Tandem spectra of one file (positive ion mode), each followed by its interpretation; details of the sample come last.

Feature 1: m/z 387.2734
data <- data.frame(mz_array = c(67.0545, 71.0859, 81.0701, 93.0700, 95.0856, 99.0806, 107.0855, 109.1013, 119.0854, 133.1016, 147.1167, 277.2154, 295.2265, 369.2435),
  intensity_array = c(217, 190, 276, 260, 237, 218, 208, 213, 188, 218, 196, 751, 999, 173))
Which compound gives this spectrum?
Likely formula C21H38O6 ([M+H]+, ion C21H39O6+). Confidence 0.94. Eluted at 274 s.
Annotated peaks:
  67.0545 C5H7+
  71.0859 C5H11+
  81.0701 C6H9+
  93.0700 C7H9+
  95.0856 C7H11+
  99.0806 C6H11O+
  107.0855 C8H11+
  109.1013 C8H13+
  119.0854 C9H11+
  133.1016 C10H13+
  147.1167 C11H15+
  277.2154 C18H29O2+
  295.2265 C18H31O3+

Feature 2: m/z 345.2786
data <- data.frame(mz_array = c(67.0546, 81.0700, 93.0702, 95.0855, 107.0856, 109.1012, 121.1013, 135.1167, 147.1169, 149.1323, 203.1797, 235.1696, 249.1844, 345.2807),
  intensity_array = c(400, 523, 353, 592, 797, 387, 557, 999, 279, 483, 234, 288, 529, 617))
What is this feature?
Composition C23H37O2+; not identified further. Confidence 0.99. Eluted at 275 s.
Annotated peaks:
  67.0546 C5H7+
  81.0700 C6H9+
  93.0702 C7H9+
  95.0855 C7H11+
  107.0856 C8H11+
  109.1012 C8H13+
  121.1013 C9H13+
  135.1167 C10H15+
  147.1169 C11H15+
  149.1323 C11H17+
  203.1797 C15H23+
  235.1696 C15H23O2+
  249.1844 C16H25O2+
  345.2807 C23H37O2+ precursor
Possible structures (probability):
  CC(CCC(=O)O)C1CCC2C1CCC1C2CCC2CC(O)CCC21C as [M+H-H2O]+, p=0.13
  CC(CCC(=O)O)C1CCC2C3CCC4CC(O)CCC4C3CCC12C as [M+H-H2O]+, p=0.09
  Cardanolide, CC12CCCCC1CCC1C2CCC2(C)C(C3COC(=O)C3)CCC12 as [M+H]+, p=0.03
  not listed, p=0.75

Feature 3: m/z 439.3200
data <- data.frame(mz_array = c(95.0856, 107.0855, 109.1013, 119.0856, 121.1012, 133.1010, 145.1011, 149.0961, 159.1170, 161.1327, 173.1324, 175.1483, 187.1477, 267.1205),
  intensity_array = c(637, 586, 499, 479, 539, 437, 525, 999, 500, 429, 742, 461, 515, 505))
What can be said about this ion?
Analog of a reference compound (COC(=O)C1(C)CCC2(C)CCC3(C)C(=C2C1)CC(=O)C1C2(C)CCC(=O)C(C)(C)C2CCC13C); mass difference -44.0262, -C2H4O. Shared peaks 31, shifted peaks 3. Formula C29H42O3, [M+H]+. The link is tentative. Eluted at 292 s.
Annotated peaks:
  95.0856 C7H11+
  107.0855 C8H11+
  109.1013 C8H13+
  119.0856 C9H11+
  121.1012 C9H13+
  133.1010 C10H13+
  145.1011 C11H13+
  149.0961 C10H13O+
  159.1170 C12H15+
  161.1327 C12H17+
  173.1324 C13H17+
  175.1483 C13H19+
  187.1477 C14H19+

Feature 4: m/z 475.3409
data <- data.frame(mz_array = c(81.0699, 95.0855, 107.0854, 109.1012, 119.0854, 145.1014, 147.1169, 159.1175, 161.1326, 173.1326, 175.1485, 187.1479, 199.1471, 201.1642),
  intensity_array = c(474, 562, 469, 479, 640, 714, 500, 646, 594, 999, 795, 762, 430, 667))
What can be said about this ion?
Level 3: related to the [M+H]+ ion of ilexgeninA, CC1CCC2(C(=O)O)CCC3(C)C(=CCC4C5(C)CCC(O)C(C)(C(=O)O)C5CCC43C)C2C1(C)O, with -CO (-27.9949 Da). 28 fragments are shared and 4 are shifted. Ion C29H47O5+, neutral C29H46O5. Treat the relationship as a lead only. Eluted at 299 s.
Annotated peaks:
  81.0699 C6H9+
  95.0855 C7H11+
  107.0854 C8H11+
  109.1012 C8H13+
  119.0854 C9H11+
  145.1014 C11H13+
  147.1169 C11H15+
  159.1175 C12H15+
  161.1326 C12H17+
  173.1326 C13H17+
  175.1485 C13H19+
  187.1479 C14H19+
  201.1642 C15H21+

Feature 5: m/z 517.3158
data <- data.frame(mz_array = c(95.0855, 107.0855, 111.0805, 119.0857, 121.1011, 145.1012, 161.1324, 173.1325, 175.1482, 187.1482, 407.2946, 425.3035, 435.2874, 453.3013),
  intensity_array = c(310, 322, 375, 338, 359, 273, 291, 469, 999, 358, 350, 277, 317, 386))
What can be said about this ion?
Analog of ilexgeninA (CC1CCC2(C(=O)O)CCC3(C)C(=CCC4C5(C)CCC(O)C(C)(C(=O)O)C5CCC43C)C2C1(C)O); mass difference +13.9793, +O -H2. (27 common, 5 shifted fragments) Formula C30H44O7, [M+H]+. Most simply CH2 oxidized to a carbonyl, position undetermined. The formula is firmer than the structure. Eluted at 303 s.
Annotated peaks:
  95.0855 C7H11+
  107.0855 C8H11+
  119.0857 C9H11+
  121.1011 C9H13+
  145.1012 C11H13+
  161.1324 C12H17+
  173.1325 C13H17+
  175.1482 C13H19+
  187.1482 C14H19+
  407.2946 C28H39O2+
  435.2874 C29H39O3+
  453.3013 C29H41O4+

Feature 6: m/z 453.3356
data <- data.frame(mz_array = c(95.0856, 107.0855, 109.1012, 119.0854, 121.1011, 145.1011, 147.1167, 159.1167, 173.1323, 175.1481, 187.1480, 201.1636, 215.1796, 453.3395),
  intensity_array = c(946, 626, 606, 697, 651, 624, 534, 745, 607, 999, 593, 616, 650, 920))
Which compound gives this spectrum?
No annotation. Eluted at 330 s.

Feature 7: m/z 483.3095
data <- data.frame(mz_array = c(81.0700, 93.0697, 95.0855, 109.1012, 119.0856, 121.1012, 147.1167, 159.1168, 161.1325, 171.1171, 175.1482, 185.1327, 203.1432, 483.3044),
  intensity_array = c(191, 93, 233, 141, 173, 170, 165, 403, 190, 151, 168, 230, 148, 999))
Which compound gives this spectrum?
No confident match or formula. Eluted at 332 s.

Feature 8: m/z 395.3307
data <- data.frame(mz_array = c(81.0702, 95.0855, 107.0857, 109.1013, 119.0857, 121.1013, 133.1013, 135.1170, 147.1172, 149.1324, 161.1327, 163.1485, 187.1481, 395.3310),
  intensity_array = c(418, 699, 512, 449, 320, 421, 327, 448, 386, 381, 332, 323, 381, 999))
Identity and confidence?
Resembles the [M+H-H2O]+ spectrum of Allobetulin (CC1(C)CCC23CCC4(C)C(CCC5C6(C)CCC(O)C(C)(C)C6CCC54C)C2C1OC3, m/z 425.3778); the precursor differs by -C2H6. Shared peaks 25, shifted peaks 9. That gives C28H43O+. The formula is firmer than the structure. Eluted at 339 s.
Annotated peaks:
  81.0702 C6H9+
  95.0855 C7H11+
  107.0857 C8H11+
  109.1013 C8H13+
  119.0857 C9H11+
  121.1013 C9H13+
  133.1013 C10H13+
  135.1170 C10H15+
  147.1172 C11H15+
  149.1324 C11H17+
  161.1327 C12H17+
  163.1485 C12H19+
  187.1481 C14H19+
  395.3310 C28H43O+ precursor

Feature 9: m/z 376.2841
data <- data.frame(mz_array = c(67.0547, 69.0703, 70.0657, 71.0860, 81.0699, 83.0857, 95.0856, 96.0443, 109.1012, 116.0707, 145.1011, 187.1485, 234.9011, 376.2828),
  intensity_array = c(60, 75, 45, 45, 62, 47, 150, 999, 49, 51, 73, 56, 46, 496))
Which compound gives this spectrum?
Composition C23H38NO3+; not identified further. Confidence 0.99. Eluted at 352 s.
Annotated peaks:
  67.0547 C5H7+
  69.0703 C5H9+
  70.0657 C4H8N+
  71.0860 C5H11+
  81.0699 C6H9+
  83.0857 C6H11+
  95.0856 C7H11+
  96.0443 C5H6NO+
  109.1012 C8H13+
  116.0707 C5H10NO2+
  145.1011 C11H13+
  187.1485 C14H19+
  376.2828 C23H38NO3+ precursor

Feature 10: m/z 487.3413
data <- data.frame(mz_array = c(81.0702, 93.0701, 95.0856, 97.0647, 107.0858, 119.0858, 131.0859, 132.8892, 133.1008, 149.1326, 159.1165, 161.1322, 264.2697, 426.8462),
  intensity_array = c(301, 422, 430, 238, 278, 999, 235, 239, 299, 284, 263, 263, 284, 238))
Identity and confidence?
Composition C30H47O5+; not identified further. Confidence 1.00. Eluted at 356 s.
Annotated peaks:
  81.0702 C6H9+
  93.0701 C7H9+
  95.0856 C7H11+
  97.0647 C6H9O+
  107.0858 C8H11+
  119.0858 C9H11+
  131.0859 C10H11+
  133.1008 C10H13+
  149.1326 C11H17+
  159.1165 C12H15+
  161.1322 C12H17+

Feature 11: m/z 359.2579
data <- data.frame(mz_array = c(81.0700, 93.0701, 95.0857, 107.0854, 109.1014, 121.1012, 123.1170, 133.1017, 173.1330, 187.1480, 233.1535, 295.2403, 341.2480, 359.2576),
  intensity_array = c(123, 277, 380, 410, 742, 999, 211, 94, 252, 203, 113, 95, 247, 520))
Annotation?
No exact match. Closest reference: terpestacin, CC1=CCC2(C)C(=O)C(O)=C(C(C)CO)C2CC=C(C)C(O)CCC(C)=CCC1 ([M+H-H2O]+ 385.2737), shifted by -26.0157 (-C2H2). (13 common, 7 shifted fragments) Ion formula C23H35O3+. Treat the relationship as a lead only. Eluted at 360 s.
Annotated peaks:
  81.0700 C6H9+
  93.0701 C7H9+
  95.0857 C7H11+
  107.0854 C8H11+
  109.1014 C8H13+
  121.1012 C9H13+
  123.1170 C9H15+
  133.1017 C10H13+
  173.1330 C13H17+
  187.1480 C14H19+
  341.2480 C23H33O2+
  359.2576 C23H35O3+ precursor

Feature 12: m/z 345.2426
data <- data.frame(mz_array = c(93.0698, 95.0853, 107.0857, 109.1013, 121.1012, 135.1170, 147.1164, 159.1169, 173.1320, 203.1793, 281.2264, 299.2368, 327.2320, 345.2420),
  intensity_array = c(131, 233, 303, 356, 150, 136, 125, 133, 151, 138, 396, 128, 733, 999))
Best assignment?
Composition C22H33O3+; not identified further. Confidence 1.00. Eluted at 360 s.
Annotated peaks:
  93.0698 C7H9+
  95.0853 C7H11+
  107.0857 C8H11+
  109.1013 C8H13+
  121.1012 C9H13+
  135.1170 C10H15+
  147.1164 C11H15+
  159.1169 C12H15+
  173.1320 C13H17+
  203.1793 C15H23+
  281.2264 C21H29+
  299.2368 C21H31O+
  327.2320 C22H31O2+
  345.2420 C22H33O3+ precursor

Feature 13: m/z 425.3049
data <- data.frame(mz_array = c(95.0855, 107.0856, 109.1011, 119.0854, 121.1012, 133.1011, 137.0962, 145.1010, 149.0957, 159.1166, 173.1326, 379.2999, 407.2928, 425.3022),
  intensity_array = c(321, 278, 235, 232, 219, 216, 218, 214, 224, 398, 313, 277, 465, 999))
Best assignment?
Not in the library, but it fragments like a known compound (CC1(C(=O)O)CCC2(C)CCC3(C)C(=C2C1)CC(=O)C1C2(C)CCC(=O)C(C)(C)C2CCC13C) offset by -44.0262 = -C2H4O. (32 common, 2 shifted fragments) That gives C28H40O3 ([M+H]+). Treat the relationship as a lead only. Eluted at 371 s.
Annotated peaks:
  95.0855 C7H11+
  107.0856 C8H11+
  109.1011 C8H13+
  119.0854 C9H11+
  121.1012 C9H13+
  133.1011 C10H13+
  137.0962 C9H13O+
  145.1010 C11H13+
  149.0957 C10H13O+
  159.1166 C12H15+
  173.1326 C13H17+
  379.2999 C27H39O+
  407.2928 C28H39O2+
  425.3022 C28H41O3+ precursor

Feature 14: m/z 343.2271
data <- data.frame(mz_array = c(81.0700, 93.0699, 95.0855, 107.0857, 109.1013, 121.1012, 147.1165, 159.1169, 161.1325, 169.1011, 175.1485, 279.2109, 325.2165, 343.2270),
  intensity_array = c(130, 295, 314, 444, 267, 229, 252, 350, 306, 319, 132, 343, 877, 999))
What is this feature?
Composition C22H31O3+; not identified further. Confidence 0.99. Eluted at 381 s.
Annotated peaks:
  81.0700 C6H9+
  93.0699 C7H9+
  95.0855 C7H11+
  107.0857 C8H11+
  109.1013 C8H13+
  121.1012 C9H13+
  147.1165 C11H15+
  159.1169 C12H15+
  161.1325 C12H17+
  169.1011 C13H13+
  175.1485 C13H19+
  279.2109 C21H27+
  325.2165 C22H29O2+
  343.2270 C22H31O3+ precursor
Possible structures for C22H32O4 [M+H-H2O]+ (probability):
  CC12CCC(O)CC1CCC1C2CCC2C(C3=CC(=O)OC3)CCC21O, p=0.18
  CC12CCC3C4CCC(O)CC4CCC3C1(O)CCC2C1=CC(=O)OC1, p=0.03
  not listed, p=0.79

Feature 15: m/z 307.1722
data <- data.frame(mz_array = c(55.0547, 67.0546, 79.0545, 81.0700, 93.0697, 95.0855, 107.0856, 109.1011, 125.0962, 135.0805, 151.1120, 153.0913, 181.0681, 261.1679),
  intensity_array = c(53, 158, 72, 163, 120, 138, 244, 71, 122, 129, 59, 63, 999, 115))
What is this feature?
Composition C18H27O2S+; not identified further. Class: Organooxygen compounds. Confidence 0.96. Eluted at 404 s.
Annotated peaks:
  55.0547 C4H7+
  67.0546 C5H7+
  79.0545 C6H7+
  81.0700 C6H9+
  93.0697 C7H9+
  95.0855 C7H11+
  107.0856 C8H11+
  109.1011 C8H13+
  125.0962 C8H13O+
  135.0805 C9H11O+
  151.1120 C10H15O+
  153.0913 C9H13O2+
  181.0681 C10H13OS+
  261.1679 C17H25S+

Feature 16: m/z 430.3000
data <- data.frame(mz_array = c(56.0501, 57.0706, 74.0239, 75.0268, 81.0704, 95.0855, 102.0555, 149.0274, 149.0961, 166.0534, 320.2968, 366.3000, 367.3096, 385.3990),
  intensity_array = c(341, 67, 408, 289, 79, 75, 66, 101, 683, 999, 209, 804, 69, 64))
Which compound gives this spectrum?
Likely formula C23H43NO4S ([M+H]+, ion C23H44NO4S+). Confidence 0.96. Eluted at 416 s.
Annotated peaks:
  56.0501 C3H6N+
  57.0706 C4H9+
  74.0239 C2H4NO2+
  75.0268 C3H7S+
  81.0704 C6H9+
  95.0855 C7H11+
  102.0555 C4H8NO2+
  149.0274 C5H9O3S+
  149.0961 C10H13O+
  166.0534 C5H12NO3S+
  366.3000 C22H40NO3+

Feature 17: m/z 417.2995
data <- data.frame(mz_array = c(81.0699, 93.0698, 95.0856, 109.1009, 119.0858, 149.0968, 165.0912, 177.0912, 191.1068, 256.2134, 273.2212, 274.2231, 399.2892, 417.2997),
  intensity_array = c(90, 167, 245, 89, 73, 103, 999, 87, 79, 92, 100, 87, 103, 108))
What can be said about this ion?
Composition C26H41O4+; not identified further. Confidence 1.00. Eluted at 421 s.
Annotated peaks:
  81.0699 C6H9+
  93.0698 C7H9+
  95.0856 C7H11+
  109.1009 C8H13+
  119.0858 C9H11+
  149.0968 C10H13O+
  165.0912 C10H13O2+
  177.0912 C11H13O2+
  191.1068 C12H15O2+
  273.2212 C19H29O+
  399.2892 C26H39O3+
  417.2997 C26H41O4+ precursor

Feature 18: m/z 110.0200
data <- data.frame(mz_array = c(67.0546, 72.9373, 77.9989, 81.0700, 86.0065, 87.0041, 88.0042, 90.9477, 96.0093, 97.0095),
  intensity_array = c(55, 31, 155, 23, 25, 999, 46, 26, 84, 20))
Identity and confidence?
Unknown. Eluted at 425 s.

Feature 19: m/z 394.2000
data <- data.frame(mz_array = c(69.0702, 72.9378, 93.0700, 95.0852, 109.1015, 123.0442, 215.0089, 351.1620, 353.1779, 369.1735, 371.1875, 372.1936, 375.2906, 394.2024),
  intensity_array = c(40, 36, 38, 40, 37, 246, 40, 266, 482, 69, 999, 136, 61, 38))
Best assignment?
Unknown. Eluted at 431 s.

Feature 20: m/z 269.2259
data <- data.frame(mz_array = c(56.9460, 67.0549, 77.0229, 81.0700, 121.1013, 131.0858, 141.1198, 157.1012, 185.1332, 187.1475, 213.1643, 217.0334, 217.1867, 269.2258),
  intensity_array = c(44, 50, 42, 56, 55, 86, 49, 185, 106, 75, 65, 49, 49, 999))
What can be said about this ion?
Composition C20H29+; not identified further. Confidence 0.92. Eluted at 470 s.
Annotated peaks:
  67.0549 C5H7+
  81.0700 C6H9+
  121.1013 C9H13+
  131.0858 C10H11+
  157.1012 C12H13+
  185.1332 C14H17+
  187.1475 C14H19+
  213.1643 C16H21+
  269.2258 C20H29+ precursor

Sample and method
Organism or sample type: Mus musculus
Mass spectrometer: Q Exactive
Preparation in this study: Stool extracted with methanol-water (1:1); LC-MS/MS on Q Exactive, C18 reverse phase column, positive mode, sulfa drug internal standards.
This injection: strain: C57BL/6N; treatment: MV; method: C18 reverse phase, positive mode, Q Exactive; latitude and longitude as deposited: 42.06 N, 87.67 W; sleep: sleep deprivation; time: necropsy; material: stool; extract: methanol-water (1:1)
Project: ONR Primary - Stool
Accession: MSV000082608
